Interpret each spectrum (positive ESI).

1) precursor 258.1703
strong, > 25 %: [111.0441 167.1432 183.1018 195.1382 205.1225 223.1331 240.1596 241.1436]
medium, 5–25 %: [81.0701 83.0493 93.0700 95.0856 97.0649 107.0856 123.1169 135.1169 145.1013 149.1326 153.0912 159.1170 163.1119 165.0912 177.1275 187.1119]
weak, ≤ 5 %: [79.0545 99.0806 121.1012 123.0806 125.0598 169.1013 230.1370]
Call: Composition C13H24NO4+; not identified further. Estimated probability 1.00. Observed at 5.3 min.
Peak assignments: 81.0701: C6H9+ | 83.0493: C5H7O+ | 93.0700: C7H9+ | 95.0856: C7H11+ | 97.0649: C6H9O+ | 107.0856: C8H11+ | 111.0441: C6H7O2+ | 123.0806: C8H11O+ | 123.1169: C9H15+ | 135.1169: C10H15+ | 149.1326: C11H17+ | 153.0912: C9H13O2+ | 159.1170: C12H15+ (CH9NO4 lost) | 163.1119: C11H15O+ (C2H9NO3 lost) | 165.0912: C10H13O2+ (C3H11NO2 lost) | 167.1432: C11H19O+ (C2H5NO3 lost) | 169.1013: C13H13+ (H11NO4 lost) | 177.1275: C12H17O+ (CH7NO3 lost) | 183.1018: C10H15O3+ (C3H9NO lost) | 187.1119: C13H15O+ (H9NO3 lost) | 195.1382: C12H19O2+ (CH5NO2 lost) | 205.1225: C13H17O2+ (2 H2O + NH3 lost) | 223.1331: C13H19O3+ (H2O + NH3 lost) | 240.1596: C13H22NO3+ (H2O lost) | 241.1436: C13H21O4+ (NH3 lost)

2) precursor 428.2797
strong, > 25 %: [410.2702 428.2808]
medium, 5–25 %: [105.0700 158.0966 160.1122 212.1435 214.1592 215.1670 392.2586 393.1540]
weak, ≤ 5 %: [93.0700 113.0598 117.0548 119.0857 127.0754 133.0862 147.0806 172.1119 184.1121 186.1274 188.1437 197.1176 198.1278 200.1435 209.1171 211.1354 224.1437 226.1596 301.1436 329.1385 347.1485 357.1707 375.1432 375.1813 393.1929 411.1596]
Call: Ion formula probably C26H38NO4+. Estimated probability 0.88. Observed at 5.2 min.
Peak assignments: 93.0700: C7H9+ | 105.0700: C8H9+ | 113.0598: C6H9O2+ | 117.0548: C5H9O3+ | 119.0857: C9H11+ | 127.0754: C7H11O2+ | 147.0806: C10H11O+ | 158.0966: C11H12N+ | 160.1122: C11H14N+ | 172.1119: C12H14N+ | 184.1121: C13H14N+ | 186.1274: C13H16N+ | 188.1437: C13H18N+ | 197.1176: C11H17O3+ | 198.1278: C14H16N+ | 200.1435: C14H18N+ | 209.1171: C12H17O3+ | 212.1435: C15H18N+ | 214.1592: C15H20N+ | 215.1670: C15H21N+• | 224.1437: C16H18N+ | 226.1596: C16H20N+ | 301.1436: C18H21O4+ | 392.2586: C26H34NO2+ (2 H2O lost) | 410.2702: C26H36NO3+ (H2O lost) | 428.2808: C26H38NO4+ precursor

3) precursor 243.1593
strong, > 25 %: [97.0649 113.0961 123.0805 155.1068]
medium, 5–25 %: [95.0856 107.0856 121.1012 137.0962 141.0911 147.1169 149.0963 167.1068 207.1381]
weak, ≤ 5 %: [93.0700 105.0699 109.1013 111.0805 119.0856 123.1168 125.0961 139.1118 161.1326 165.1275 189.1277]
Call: Ion C13H23O4+, likely [M+H]+ of C13H22O4; structure open. Estimated probability 0.94. Observed at 5.4 min.
Peak assignments: 93.0700: C7H9+ | 95.0856: C7H11+ | 97.0649: C6H9O+ | 107.0856: C8H11+ | 109.1013: C8H13+ | 113.0961: C7H13O+ | 123.0805: C8H11O+ | 123.1168: C9H15+ | 137.0962: C9H13O+ | 141.0911: C8H13O2+ | 147.1169: C11H15+ (C2H8O4 lost) | 149.0963: C10H13O+ (C3H10O3 lost) | 155.1068: C9H15O2+ (C4H8O2 lost) | 167.1068: C10H15O2+ (C3H8O2 lost) | 189.1277: C13H17O+ (3 H2O lost) | 207.1381: C13H19O2+ (2 H2O lost)

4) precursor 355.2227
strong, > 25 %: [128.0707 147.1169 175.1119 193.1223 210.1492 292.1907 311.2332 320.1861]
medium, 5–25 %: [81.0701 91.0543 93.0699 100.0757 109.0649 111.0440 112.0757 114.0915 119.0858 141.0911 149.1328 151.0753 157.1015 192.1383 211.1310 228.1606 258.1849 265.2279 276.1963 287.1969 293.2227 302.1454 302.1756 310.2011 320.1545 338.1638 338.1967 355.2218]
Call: Ion formula probably C18H31N2O5+. Estimated probability 0.81. Observed at 4.9 min.
Peak assignments: 81.0701: C6H9+ | 91.0543: C7H7+ | 93.0699: C7H9+ | 100.0757: C5H10NO+ | 109.0649: C7H9O+ | 111.0440: C6H7O2+ | 112.0757: C6H10NO+ | 114.0915: C6H12NO+ | 119.0858: C9H11+ | 128.0707: C6H10NO2+ | 141.0911: C8H13O2+ | 147.1169: C11H15+ | 149.1328: C11H17+ | 151.0753: C9H11O2+ | 157.1015: C12H13+ | 175.1119: C12H15O+ | 192.1383: C12H18NO+ | 193.1223: C12H17O2+ | 210.1492: C12H20NO2+ | 228.1606: C12H22NO3+ | 258.1849: C17H24NO+ (CH7NO4 lost) | 265.2279: C16H29N2O+ (C2H2O4 lost) | 276.1963: C17H26NO2+ (CH5NO3 lost) | 287.1969: C14H27N2O4+ (C4H4O lost) | 292.1907: C17H26NO3+ (CH5NO2 lost) | 293.2227: C17H29N2O2+ (CH2O3 lost) | 302.1756: C18H24NO3+ (2 H2O + NH3 lost) | 310.2011: C17H28NO4+ (CH3NO lost) | 311.2332: C17H31N2O3+ (CO2 lost) | 320.1861: C18H26NO4+ (H2O + NH3 lost) | 338.1967: C18H28NO5+ (NH3 lost) | 355.2218: C18H31N2O5+ precursor

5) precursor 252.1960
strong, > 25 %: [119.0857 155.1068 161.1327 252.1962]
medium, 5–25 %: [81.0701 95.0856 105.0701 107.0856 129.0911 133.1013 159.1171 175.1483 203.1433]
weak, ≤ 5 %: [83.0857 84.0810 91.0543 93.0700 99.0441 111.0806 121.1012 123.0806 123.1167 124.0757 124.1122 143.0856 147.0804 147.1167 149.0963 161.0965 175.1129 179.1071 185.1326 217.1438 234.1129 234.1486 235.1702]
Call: Composition C15H26NO2+; not identified further. Estimated probability 1.00. Observed at 5.4 min.
Peak assignments: 81.0701: C6H9+ | 83.0857: C6H11+ | 84.0810: C5H10N+ | 91.0543: C7H7+ | 93.0700: C7H9+ | 95.0856: C7H11+ | 99.0441: C5H7O2+ | 105.0701: C8H9+ | 107.0856: C8H11+ | 111.0806: C7H11O+ | 119.0857: C9H11+ | 123.0806: C8H11O+ | 123.1167: C9H15+ | 124.0757: C7H10NO+ | 124.1122: C8H14N+ | 129.0911: C7H13O2+ | 147.1167: C11H15+ | 149.0963: C10H13O+ | 155.1068: C9H15O2+ (C6H11N lost) | 159.1171: C12H15+ (C3H11NO2 lost) | 161.1327: C12H17+ (C3H9NO2 lost) | 175.1483: C13H19+ (C2H7NO2 lost) | 179.1071: C11H15O2+ (C4H11N lost) | 185.1326: C14H17+ (CH9NO2 lost) | 203.1433: C14H19O+ (CH7NO lost) | 235.1702: C15H23O2+ (NH3 lost) | 252.1962: C15H26NO2+ precursor

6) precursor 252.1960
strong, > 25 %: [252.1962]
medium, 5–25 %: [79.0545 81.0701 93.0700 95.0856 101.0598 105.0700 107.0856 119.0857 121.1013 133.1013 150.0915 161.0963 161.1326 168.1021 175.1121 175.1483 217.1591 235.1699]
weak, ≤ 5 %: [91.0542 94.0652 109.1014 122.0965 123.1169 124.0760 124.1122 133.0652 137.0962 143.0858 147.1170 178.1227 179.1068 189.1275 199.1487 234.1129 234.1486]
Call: Composition C15H26NO2+; not identified further. Estimated probability 0.99. Observed at 5.0 min.
Peak assignments: 79.0545: C6H7+ | 81.0701: C6H9+ | 91.0542: C7H7+ | 93.0700: C7H9+ | 94.0652: C6H8N+ | 95.0856: C7H11+ | 101.0598: C5H9O2+ | 105.0700: C8H9+ | 107.0856: C8H11+ | 109.1014: C8H13+ | 119.0857: C9H11+ | 122.0965: C8H12N+ | 123.1169: C9H15+ | 124.0760: C7H10NO+ | 124.1122: C8H14N+ | 133.0652: C9H9O+ | 137.0962: C9H13O+ | 147.1170: C11H15+ | 150.0915: C9H12NO+ | 161.1326: C12H17+ (C3H9NO2 lost) | 168.1021: C9H14NO2+ (C6H12 lost) | 175.1121: C12H15O+ (C3H11NO lost) | 175.1483: C13H19+ (C2H7NO2 lost) | 178.1227: C11H16NO+ (C4H10O lost) | 179.1068: C11H15O2+ (C4H11N lost) | 189.1275: C13H17O+ (C2H9NO lost) | 199.1487: C15H19+ (2 H2O + NH3 lost) | 217.1591: C15H21O+ (H2O + NH3 lost) | 235.1699: C15H23O2+ (NH3 lost) | 252.1962: C15H26NO2+ precursor

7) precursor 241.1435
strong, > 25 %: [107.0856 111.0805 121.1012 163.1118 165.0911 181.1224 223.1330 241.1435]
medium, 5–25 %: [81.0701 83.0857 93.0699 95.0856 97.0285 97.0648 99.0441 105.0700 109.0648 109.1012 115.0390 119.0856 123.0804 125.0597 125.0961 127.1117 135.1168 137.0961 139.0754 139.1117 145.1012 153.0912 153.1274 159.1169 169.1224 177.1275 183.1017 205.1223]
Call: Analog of 2-((1S)-1-Hydroxypentyl)-4-methoxy-2,3-dihydropyran-6-one (CCCCC(O)C1CC(OC)=CC(=O)O1); mass difference +26.0157, +C2H2. So [M+H]+ of C13H20O4. The link is tentative. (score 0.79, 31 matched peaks). Observed at 5.0 min.
Peak assignments: 81.0701: C6H9+ | 83.0857: C6H11+ | 93.0699: C7H9+ | 95.0856: C7H11+ | 97.0648: C6H9O+ | 105.0700: C8H9+ | 107.0856: C8H11+ | 109.0648: C7H9O+ | 109.1012: C8H13+ | 111.0805: C7H11O+ | 119.0856: C9H11+ | 123.0804: C8H11O+ | 125.0961: C8H13O+ | 135.1168: C10H15+ | 137.0961: C9H13O+ | 139.0754: C8H11O2+ | 139.1117: C9H15O+ | 153.1274: C10H17O+ (C3H4O3 lost) | 163.1118: C11H15O+ (C2H6O3 lost) | 165.0911: C10H13O2+ (C3H8O2 lost) | 169.1224: C10H17O2+ (C3H4O2 lost) | 177.1275: C12H17O+ (CH2O2 + H2O lost) | 181.1224: C11H17O2+ (C2H4O2 lost) | 183.1017: C10H15O3+ (C3H6O lost) | 205.1223: C13H17O2+ (2 H2O lost) | 223.1330: C13H19O3+ (H2O lost) | 241.1435: C13H21O4+ precursor

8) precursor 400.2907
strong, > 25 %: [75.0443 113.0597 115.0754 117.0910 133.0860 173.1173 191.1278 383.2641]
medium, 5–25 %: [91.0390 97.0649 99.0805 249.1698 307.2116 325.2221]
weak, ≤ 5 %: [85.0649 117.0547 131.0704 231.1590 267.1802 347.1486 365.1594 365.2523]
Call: Ion C18H42NO8+, likely [M+NH4]+ of C18H38O8; structure open. Estimated probability 0.94. Observed at 5.1 min.
Candidates for C18H38O8 [M+NH4]+, with the chance of each: 0.07 CC(CO)OCC(C)OCC(C)OCC(C)OCC(C)OCC(O)CO (in silico) | 0.04 CC(O)COC(C)COC(C)COC(C)COC(C)COCC(O)CO (in silico) | 0.89 other
Peak assignments: 75.0443: C3H7O2+ | 85.0649: C5H9O+ | 91.0390: C3H7O3+ | 97.0649: C6H9O+ | 99.0805: C6H11O+ | 113.0597: C6H9O2+ | 115.0754: C6H11O2+ | 117.0910: C6H13O2+ | 131.0704: C6H11O3+ | 173.1173: C9H17O3+ | 191.1278: C9H19O4+ | 307.2116: C15H31O6+ (C3H11NO2 lost) | 325.2221: C15H33O7+ (C3H9NO lost) | 383.2641: C18H39O8+ (NH3 lost)

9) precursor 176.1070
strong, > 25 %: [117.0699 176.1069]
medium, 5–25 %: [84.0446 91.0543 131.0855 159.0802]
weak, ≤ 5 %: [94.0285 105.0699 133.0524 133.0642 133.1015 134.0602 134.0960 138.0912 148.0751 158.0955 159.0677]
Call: Ion C11H14NO+, likely [M+H]+ of C11H13NO; structure open. Estimated probability 0.91. Observed at 5.0 min.
Candidates, with the chance of each: 0.10 O=C1CCC(Cc2ccccc2)N1 as [M+H]+ | 0.03 4-amino-5-phenylpentanoic acid, NC(CCC(=O)O)Cc1ccccc1 as [M+H-H2O]+ | 0.87 other
Peak assignments: 84.0446: C4H6NO+ (C7H8 lost) | 91.0543: C7H7+ (C4H7NO lost) | 94.0285: C5H4NO+ (C6H10 lost) | 105.0699: C8H9+ (C3H5NO lost) | 117.0699: C9H9+ (C2H5NO lost) | 131.0855: C10H11+ (CH3NO lost) | 133.0642: C9H9O+ (C2H5N lost) | 134.0602: C8H8NO+ (C3H6 lost) | 134.0960: C9H12N+ (C2H2O lost) | 138.0912: C8H12NO+ (C3H2 lost) | 148.0751: C9H10NO+ (C2H4 lost) | 159.0802: C11H11O+ (NH3 lost) | 176.1069: C11H14NO+ precursor

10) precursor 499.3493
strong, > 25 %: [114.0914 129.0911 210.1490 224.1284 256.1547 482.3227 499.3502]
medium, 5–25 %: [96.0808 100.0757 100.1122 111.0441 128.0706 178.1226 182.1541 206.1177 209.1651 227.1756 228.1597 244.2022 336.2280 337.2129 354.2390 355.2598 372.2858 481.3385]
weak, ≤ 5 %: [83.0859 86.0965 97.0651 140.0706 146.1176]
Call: Ion C25H47N4O6+, likely [M+H]+ of C25H46N4O6; structure open. Class: Fatty Acyls. Estimated probability 1.00. Observed at 5.1 min.
Peak assignments: 86.0965: C5H12N+ | 96.0808: C6H10N+ | 100.0757: C5H10NO+ | 100.1122: C6H14N+ | 111.0441: C6H7O2+ | 114.0914: C6H12NO+ | 128.0706: C6H10NO2+ | 129.0911: C7H13O2+ | 178.1226: C11H16NO+ | 182.1541: C11H20NO+ | 206.1177: C12H16NO2+ | 209.1651: C12H21N2O+ | 210.1490: C12H20NO2+ | 224.1284: C12H18NO3+ | 227.1756: C12H23N2O2+ | 228.1597: C12H22NO3+ | 244.2022: C12H26N3O2+ | 256.1547: C13H22NO4+ | 336.2280: C18H30N3O3+ | 337.2129: C18H29N2O4+ | 354.2390: C18H32N3O4+ | 355.2598: C19H35N2O4+ | 372.2858: C19H38N3O4+ | 481.3385: C25H45N4O5+ (H2O lost) | 482.3227: C25H44N3O6+ (NH3 lost) | 499.3502: C25H47N4O6+ precursor

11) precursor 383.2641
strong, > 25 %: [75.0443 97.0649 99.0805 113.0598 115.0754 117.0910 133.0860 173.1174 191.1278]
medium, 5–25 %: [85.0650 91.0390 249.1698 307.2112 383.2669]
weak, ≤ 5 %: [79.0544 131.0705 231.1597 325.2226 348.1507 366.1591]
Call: Ion C18H39O8+, likely [M+H]+ of C18H38O8; structure open. Estimated probability 0.95. Observed at 5.0 min.
Peak assignments: 75.0443: C3H7O2+ | 79.0544: C6H7+ | 85.0650: C5H9O+ | 91.0390: C3H7O3+ | 97.0649: C6H9O+ | 99.0805: C6H11O+ | 113.0598: C6H9O2+ | 115.0754: C6H11O2+ | 117.0910: C6H13O2+ | 131.0705: C6H11O3+ | 173.1174: C9H17O3+ | 191.1278: C9H19O4+ | 249.1698: C12H25O5+ | 307.2112: C15H31O6+ (C3H8O2 lost) | 325.2226: C15H33O7+ (C3H6O lost) | 383.2669: C18H39O8+ precursor

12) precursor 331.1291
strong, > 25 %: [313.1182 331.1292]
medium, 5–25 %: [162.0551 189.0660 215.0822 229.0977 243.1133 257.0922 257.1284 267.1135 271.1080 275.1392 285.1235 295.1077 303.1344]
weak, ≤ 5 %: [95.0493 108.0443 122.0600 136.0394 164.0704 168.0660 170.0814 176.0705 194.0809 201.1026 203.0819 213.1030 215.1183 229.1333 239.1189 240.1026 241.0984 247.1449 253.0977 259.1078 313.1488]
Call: Composition C17H19N2O5+; not identified further. Estimated probability 0.99. Observed at 4.9 min.
Peak assignments: 108.0443: C6H6NO+ | 122.0600: C7H8NO+ | 162.0551: C9H8NO2+ | 164.0704: C9H10NO2+ | 168.0660: C8H10NO3+ | 170.0814: C8H12NO3+ | 176.0705: C10H10NO2+ | 189.0660: C10H9N2O2+ | 201.1026: C12H13N2O+ | 203.0819: C11H11N2O2+ | 213.1030: C13H13N2O+ | 215.0822: C12H11N2O2+ | 215.1183: C13H15N2O+ | 229.0977: C13H13N2O2+ | 229.1333: C14H17N2O+ | 239.1189: C15H15N2O+ (C2H4O4 lost) | 243.1133: C14H15N2O2+ (C3H4O3 lost) | 247.1449: C14H19N2O2+ (C3O3 lost) | 253.0977: C15H13N2O2+ (C2H6O3 lost) | 257.0922: C14H13N2O3+ (C3H6O2 lost) | 257.1284: C15H17N2O2+ (C2H2O3 lost) | 267.1135: C16H15N2O2+ (CH2O2 + H2O lost) | 271.1080: C15H15N2O3+ (C2H4O2 lost) | 275.1392: C15H19N2O3+ (C2O2 lost) | 285.1235: C16H17N2O3+ (CH2O2 lost) | 295.1077: C17H15N2O3+ (2 H2O lost) | 303.1344: C16H19N2O4+ (CO lost) | 313.1182: C17H17N2O4+ (H2O lost) | 331.1292: C17H19N2O5+ precursor

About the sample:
Source given for the study: Ocean Environmental Samples
Acquired on: Q Exactive
Method: Q Exactive
Title: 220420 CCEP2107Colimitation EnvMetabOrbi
